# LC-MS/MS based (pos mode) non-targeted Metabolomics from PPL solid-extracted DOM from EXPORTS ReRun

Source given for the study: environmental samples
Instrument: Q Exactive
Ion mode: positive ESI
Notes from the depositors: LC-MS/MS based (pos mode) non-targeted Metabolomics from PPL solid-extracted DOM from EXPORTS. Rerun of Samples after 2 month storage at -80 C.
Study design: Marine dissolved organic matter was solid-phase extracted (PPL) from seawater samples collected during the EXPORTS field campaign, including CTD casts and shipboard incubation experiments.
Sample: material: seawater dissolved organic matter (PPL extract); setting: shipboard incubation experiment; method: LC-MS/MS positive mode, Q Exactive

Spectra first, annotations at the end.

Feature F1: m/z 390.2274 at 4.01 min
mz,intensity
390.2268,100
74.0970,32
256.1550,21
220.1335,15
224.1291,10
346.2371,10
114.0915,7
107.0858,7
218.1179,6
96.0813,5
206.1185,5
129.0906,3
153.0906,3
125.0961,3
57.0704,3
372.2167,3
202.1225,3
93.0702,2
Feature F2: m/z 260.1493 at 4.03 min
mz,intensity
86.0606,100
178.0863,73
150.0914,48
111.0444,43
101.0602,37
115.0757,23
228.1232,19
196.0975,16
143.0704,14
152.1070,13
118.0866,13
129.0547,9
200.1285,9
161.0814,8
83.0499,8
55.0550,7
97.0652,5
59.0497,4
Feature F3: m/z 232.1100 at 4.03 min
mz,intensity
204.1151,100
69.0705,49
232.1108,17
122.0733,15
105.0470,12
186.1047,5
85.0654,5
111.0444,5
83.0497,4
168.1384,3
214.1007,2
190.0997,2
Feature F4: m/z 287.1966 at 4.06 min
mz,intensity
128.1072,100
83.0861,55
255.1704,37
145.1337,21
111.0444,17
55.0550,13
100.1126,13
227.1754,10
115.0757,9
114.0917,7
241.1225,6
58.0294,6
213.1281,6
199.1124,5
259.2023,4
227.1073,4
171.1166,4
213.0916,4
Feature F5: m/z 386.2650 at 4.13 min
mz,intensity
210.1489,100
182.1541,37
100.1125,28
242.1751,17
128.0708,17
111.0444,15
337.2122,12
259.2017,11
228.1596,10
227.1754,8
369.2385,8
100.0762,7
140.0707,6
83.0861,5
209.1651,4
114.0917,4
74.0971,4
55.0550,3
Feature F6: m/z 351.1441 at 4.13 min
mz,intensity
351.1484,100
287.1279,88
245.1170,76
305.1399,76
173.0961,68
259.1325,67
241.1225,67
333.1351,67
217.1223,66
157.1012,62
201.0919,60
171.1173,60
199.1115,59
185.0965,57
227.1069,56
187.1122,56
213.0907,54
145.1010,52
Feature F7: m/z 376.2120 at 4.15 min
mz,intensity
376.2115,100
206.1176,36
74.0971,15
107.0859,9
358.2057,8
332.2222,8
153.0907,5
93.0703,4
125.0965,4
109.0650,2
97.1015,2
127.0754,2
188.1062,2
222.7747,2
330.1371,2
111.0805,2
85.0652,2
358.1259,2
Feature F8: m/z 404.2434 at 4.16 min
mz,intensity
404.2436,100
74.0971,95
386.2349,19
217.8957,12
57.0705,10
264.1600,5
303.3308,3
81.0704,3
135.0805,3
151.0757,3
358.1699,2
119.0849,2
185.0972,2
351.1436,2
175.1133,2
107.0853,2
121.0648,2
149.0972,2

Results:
F1 (390.2274): The ion is C22H32NO5+. Estimated probability 0.91.
F2 (260.1493): Ion C12H22NO5+, likely [M+H]+ of C12H21NO5; structure open.
F3 (232.1100): The ion is C11H19ClNO2+.
F4 (287.1966): Ion C14H27N2O4+, likely [M+H]+ of C14H26N2O4; structure open. Estimated probability 0.97.
F5 (386.2650): The ion is C19H36N3O5+.
F6 (351.1441): Ion C18H23O7+, likely [M+H]+ of C18H22O7; structure open. Estimated probability 0.97.
F7 (376.2120): The ion is C21H30NO5+.
F8 (404.2434): Best ion formula, uncertain: C23H34NO5+. This ion alone may not settle the call.
